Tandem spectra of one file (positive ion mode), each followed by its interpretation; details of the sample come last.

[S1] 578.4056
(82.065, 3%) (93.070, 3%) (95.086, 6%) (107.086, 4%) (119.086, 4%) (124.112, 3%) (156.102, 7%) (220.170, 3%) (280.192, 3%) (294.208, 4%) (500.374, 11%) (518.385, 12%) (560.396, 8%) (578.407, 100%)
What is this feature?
Tentative composition C33H56NO7+. Retention time: 10.6 min.
Assigned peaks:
- m/z 82.065 C5H8N+
- m/z 93.070 C7H9+
- m/z 95.086 C7H11+
- m/z 107.086 C8H11+
- m/z 119.086 C9H11+
- m/z 124.112 C8H14N+
- m/z 156.102 C8H14NO2+
- m/z 220.170 C14H22NO+
- m/z 280.192 C16H26NO3+
- m/z 500.374 C31H50NO4+ (C2H6O3 lost)
- m/z 518.385 C31H52NO5+ (C2H4O2 lost)
- m/z 560.396 C33H54NO6+ (H2O lost)
- m/z 578.407 C33H56NO7+ precursor

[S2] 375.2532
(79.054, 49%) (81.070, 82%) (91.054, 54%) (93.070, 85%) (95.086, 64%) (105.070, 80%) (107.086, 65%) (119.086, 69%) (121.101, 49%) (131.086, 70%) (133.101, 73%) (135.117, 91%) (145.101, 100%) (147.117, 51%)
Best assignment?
Composition C23H35O4+; not identified further. Retention time: 10.8 min.
Assigned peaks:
- m/z 79.054 C6H7+
- m/z 81.070 C6H9+
- m/z 91.054 C7H7+
- m/z 93.070 C7H9+
- m/z 95.086 C7H11+
- m/z 105.070 C8H9+
- m/z 107.086 C8H11+
- m/z 119.086 C9H11+
- m/z 121.101 C9H13+
- m/z 131.086 C10H11+
- m/z 133.101 C10H13+
- m/z 135.117 C10H15+
- m/z 147.117 C11H15+

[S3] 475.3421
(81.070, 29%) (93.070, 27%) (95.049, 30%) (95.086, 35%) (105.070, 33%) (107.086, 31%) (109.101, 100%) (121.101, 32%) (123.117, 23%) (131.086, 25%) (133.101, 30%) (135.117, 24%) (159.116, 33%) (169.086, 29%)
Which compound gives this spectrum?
Composition C29H47O5+; not identified further. Retention time: 10.8 min.
Assigned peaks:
- m/z 81.070 C6H9+
- m/z 93.070 C7H9+
- m/z 95.049 C6H7O+
- m/z 95.086 C7H11+
- m/z 105.070 C8H9+
- m/z 107.086 C8H11+
- m/z 109.101 C8H13+
- m/z 121.101 C9H13+
- m/z 123.117 C9H15+
- m/z 131.086 C10H11+
- m/z 133.101 C10H13+
- m/z 135.117 C10H15+
- m/z 159.116 C12H15+
- m/z 169.086 C9H13O3+

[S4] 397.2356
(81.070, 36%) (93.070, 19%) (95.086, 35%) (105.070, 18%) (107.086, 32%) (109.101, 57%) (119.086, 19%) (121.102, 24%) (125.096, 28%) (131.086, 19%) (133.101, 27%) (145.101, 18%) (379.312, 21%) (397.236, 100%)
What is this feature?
Tentative composition C23H34NaO4+. This ion alone may not settle the call. Retention time: 10.9 min.
Assigned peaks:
- m/z 81.070 C6H9+
- m/z 93.070 C7H9+
- m/z 95.086 C7H11+
- m/z 105.070 C8H9+
- m/z 107.086 C8H11+
- m/z 109.101 C8H13+
- m/z 119.086 C9H11+
- m/z 121.102 C9H13+
- m/z 125.096 C8H13O+
- m/z 131.086 C10H11+
- m/z 133.101 C10H13+
- m/z 397.236 C23H34NaO4+ precursor

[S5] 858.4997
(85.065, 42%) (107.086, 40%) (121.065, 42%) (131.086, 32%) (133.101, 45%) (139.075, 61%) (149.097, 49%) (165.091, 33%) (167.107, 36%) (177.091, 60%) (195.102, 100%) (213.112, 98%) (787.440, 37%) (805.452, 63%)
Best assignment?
Ion C47H72NO13+, likely [M+NH4]+ of C47H68O13; structure open. Retention time: 11.2 min.
Assigned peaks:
- m/z 85.065 C5H9O+
- m/z 107.086 C8H11+
- m/z 121.065 C8H9O+
- m/z 131.086 C10H11+
- m/z 133.101 C10H13+
- m/z 139.075 C8H11O2+
- m/z 149.097 C10H13O+
- m/z 165.091 C10H13O2+
- m/z 167.107 C10H15O2+
- m/z 177.091 C11H13O2+
- m/z 195.102 C11H15O3+
- m/z 213.112 C11H17O4+
- m/z 805.452 C47H65O11+ (2 H2O + NH3 lost)

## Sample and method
Source given for the study: environmental samples
Acquired on: Q Exactive
Study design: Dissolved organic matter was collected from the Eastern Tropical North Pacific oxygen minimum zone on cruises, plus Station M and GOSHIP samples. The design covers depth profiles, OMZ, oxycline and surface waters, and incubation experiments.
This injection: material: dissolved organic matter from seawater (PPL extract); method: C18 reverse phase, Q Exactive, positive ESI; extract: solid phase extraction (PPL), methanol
Title: Lab ETNP 2017 and 2018
